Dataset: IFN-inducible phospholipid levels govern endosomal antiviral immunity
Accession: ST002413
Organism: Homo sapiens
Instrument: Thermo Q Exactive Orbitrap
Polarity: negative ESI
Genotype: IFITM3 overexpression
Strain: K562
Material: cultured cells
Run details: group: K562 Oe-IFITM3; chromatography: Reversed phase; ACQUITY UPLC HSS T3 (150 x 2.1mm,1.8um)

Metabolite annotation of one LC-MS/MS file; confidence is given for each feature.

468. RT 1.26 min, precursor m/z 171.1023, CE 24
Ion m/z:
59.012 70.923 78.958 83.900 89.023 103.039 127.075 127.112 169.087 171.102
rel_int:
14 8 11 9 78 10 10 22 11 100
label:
- - - - [C3H5O3-] - [C7H11O2-] [C8H15O-] - [C9H15O3- (precursor)]
ID: The ion is C9H15O3-.

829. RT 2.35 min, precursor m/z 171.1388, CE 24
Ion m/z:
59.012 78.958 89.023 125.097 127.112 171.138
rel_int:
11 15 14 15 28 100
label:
[C2H3O2-] - - [C8H13O-] [C8H15O-] [C10H19O2- (precursor)]
ID: Ion C10H19O2-, likely [M-H]- of C10H20O2; structure open.
Structure candidates for C10H20O2 [M-H]-, most likely first: Capric acid, CCCCCCCCCC(=O)O 0.20 | Octyl acetate, CCCCCCCCOC(C)=O 0.05 | 2-Hydroxydecan-3-one, CCCCCCCC(=O)C(C)O 0.03 | something else 0.72

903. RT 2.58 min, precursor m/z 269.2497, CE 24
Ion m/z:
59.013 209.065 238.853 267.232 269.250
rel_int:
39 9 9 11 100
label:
[C2H3O2-] - - - [C17H33O2- (precursor)]
ID: Ion C17H33O2-, likely [M-H]- of C17H34O2; structure open.
Structure candidates for C17H34O2 [M-H]-, most likely first: 17-hydroxyheptadecanal, O=CCCCCCCCCCCCCCCCCO 0.14 | heptadec-4-ene-1,2-diol, CCCCCCCCCCCCC=CCC(O)CO 0.07 | 17-hydroxyheptadecan-2-one, CC(=O)CCCCCCCCCCCCCCCO 0.04 | something else 0.75

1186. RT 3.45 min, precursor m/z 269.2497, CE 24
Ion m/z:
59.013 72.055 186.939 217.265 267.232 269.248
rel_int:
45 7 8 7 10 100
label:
[C2H3O2-] - - - - [C17H33O2- (precursor)]
ID: Ion C17H33O2-, likely [M-H]- of C17H34O2; structure open.
Structure candidates for C17H34O2 [M-H]-, most likely first: 17-hydroxyheptadecanal, O=CCCCCCCCCCCCCCCCCO 0.11 | heptadec-4-ene-1,2-diol, CCCCCCCCCCCCC=CCC(O)CO 0.06 | something else 0.83

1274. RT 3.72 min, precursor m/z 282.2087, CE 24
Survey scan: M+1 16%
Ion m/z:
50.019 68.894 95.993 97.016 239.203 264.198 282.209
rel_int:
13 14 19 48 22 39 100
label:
- - - - [C15H27O2-] [C16H26NO2-] [C16H28NO3- (precursor)]
ID: Best ion formula, uncertain: C16H28NO3-.

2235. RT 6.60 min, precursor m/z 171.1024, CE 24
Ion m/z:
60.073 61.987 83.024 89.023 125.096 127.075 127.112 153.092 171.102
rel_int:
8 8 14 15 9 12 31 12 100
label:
- - - [C3H5O3-] - [C7H11O2-] [C8H15O-] [C9H13O2-] [C9H15O3- (precursor)]
ID: The ion is C9H15O3-.

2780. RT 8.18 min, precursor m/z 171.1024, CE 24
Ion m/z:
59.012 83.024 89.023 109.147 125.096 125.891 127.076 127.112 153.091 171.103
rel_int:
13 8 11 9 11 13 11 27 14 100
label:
- - [C3H5O3-] - [C8H13O-] - [C7H11O2-] [C8H15O-] [C9H13O2-] [C9H15O3- (precursor)]
ID: The ion is C9H15O3-.

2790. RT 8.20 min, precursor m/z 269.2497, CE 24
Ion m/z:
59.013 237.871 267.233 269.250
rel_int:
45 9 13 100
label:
[C2H3O2-] - - [C17H33O2- (precursor)]
ID: Ion C17H33O2-, likely [M-H]- of C17H34O2; structure open.
Structure candidates for C17H34O2 [M-H]-, most likely first: 17-hydroxyheptadecanal, O=CCCCCCCCCCCCCCCCCO 0.09 | heptadec-8-ene-1,2-diol, CCCCCCCCC=CCCCCCC(O)CO 0.05 | something else 0.86

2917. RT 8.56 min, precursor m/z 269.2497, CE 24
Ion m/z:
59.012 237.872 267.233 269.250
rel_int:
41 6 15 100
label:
[C2H3O2-] - - [C17H33O2- (precursor)]
ID: Ion C17H33O2-, likely [M-H]- of C17H34O2; structure open.
Structure candidates for C17H34O2 [M-H]-, most likely first: 17-hydroxyheptadecanal, O=CCCCCCCCCCCCCCCCCO 0.09 | heptadec-8-ene-1,2-diol, CCCCCCCCC=CCCCCCC(O)CO 0.05 | something else 0.86

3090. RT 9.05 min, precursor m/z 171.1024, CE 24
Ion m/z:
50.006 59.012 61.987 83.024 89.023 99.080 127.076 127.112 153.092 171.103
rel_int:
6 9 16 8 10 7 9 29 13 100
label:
- [C2H3O2-] - - - [C6H11O-] [C7H11O2-] [C8H15O-] [C9H13O2-] [C9H15O3- (precursor)]
ID: The ion is C9H15O3-.

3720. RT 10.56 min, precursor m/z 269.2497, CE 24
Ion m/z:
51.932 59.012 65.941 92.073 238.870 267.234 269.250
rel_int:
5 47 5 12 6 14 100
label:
- [C2H3O2-] - - - - [C17H33O2- (precursor)]
ID: Ion C17H33O2-, likely [M-H]- of C17H34O2; structure open.

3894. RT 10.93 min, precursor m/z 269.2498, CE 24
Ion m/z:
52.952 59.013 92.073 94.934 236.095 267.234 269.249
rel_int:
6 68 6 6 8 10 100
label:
- [C2H3O2-] - - - - [C17H33O2- (precursor)]
ID: Ion C17H33O2-, likely [M-H]- of C17H34O2; structure open.

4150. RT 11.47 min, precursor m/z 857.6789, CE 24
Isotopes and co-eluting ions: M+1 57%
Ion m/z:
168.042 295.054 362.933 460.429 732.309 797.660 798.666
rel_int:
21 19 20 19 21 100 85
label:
[C4H11NO4P-] - - - - [C46H90N2O6P-] -
ID: Lipid: SM 42:2;O2 (C47H93N2O6P, [M+HCOO]-). Sum composition; the individual chains are not resolved.

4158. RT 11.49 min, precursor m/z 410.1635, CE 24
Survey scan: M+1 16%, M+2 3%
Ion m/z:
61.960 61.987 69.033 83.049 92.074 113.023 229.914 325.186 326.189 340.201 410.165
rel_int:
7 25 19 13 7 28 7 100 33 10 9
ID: No annotation.

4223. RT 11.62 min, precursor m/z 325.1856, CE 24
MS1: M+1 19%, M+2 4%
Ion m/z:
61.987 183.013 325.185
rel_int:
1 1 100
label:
- [C8H7O3S-] [C18H29O3S- (precursor)]
ID: The ion is C18H29O3S-.

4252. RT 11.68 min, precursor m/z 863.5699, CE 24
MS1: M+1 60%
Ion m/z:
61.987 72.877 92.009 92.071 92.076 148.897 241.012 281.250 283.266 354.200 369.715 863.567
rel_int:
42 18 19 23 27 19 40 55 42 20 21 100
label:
- - - - - - [C6H10O8P-] [C18H33O2-] [C18H35O2-] - - [C45H84O13P- (precursor)]
ID: Lipid: PI 18:0_18:1 (C45H85O13P, [M-H]-). Chain lengths come from the fragments; sn-positions and double-bond positions are open.

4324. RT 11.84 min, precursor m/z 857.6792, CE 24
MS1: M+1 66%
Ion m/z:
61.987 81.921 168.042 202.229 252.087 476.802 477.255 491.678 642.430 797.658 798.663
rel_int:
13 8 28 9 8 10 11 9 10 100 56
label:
- - [C4H11NO4P-] - [C12H14NO5-] - - - - [C46H90N2O6P-] -
ID: SM 42:2;O2, C47H93N2O6P, [M+HCOO]-; sphingomyelin by its class-specific fragments.

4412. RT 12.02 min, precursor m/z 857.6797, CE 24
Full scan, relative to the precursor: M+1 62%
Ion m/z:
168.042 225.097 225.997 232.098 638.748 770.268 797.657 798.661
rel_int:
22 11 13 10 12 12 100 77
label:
[C4H11NO4P-] - - [C13H14NO3-] - - [C46H90N2O6P-] -
ID: [M+HCOO]- of SM 42:2;O2, C47H93N2O6P (rule-based lipid annotation). Sum composition; the individual chains are not resolved.

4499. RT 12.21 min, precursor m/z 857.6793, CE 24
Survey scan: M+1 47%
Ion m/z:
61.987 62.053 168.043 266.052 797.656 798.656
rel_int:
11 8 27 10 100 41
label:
- - [C4H11NO4P-] - [C46H90N2O6P-] -
ID: sphingomyelin; SM 42:2;O2; C47H93N2O6P; [M+HCOO]-. Sum composition; the individual chains are not resolved.

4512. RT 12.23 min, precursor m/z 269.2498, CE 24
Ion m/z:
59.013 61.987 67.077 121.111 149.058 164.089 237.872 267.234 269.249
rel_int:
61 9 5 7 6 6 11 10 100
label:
[C2H3O2-] - - - - - - - [C17H33O2- (precursor)]
ID: The ion is C17H33O2-.

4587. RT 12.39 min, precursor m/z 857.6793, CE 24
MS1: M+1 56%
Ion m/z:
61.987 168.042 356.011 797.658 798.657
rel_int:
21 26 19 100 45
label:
- - - [C46H90N2O6P-] -
ID: Lipid: SM 42:2;O2 (C47H93N2O6P, [M+HCOO]-).

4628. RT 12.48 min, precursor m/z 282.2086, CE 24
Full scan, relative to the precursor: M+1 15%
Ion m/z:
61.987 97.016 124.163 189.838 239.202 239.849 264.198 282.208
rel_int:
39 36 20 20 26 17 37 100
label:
- - - - [C15H27O2-] - [C16H26NO2-] [C16H28NO3- (precursor)]
ID: Best ion formula, uncertain: C16H28NO3-.
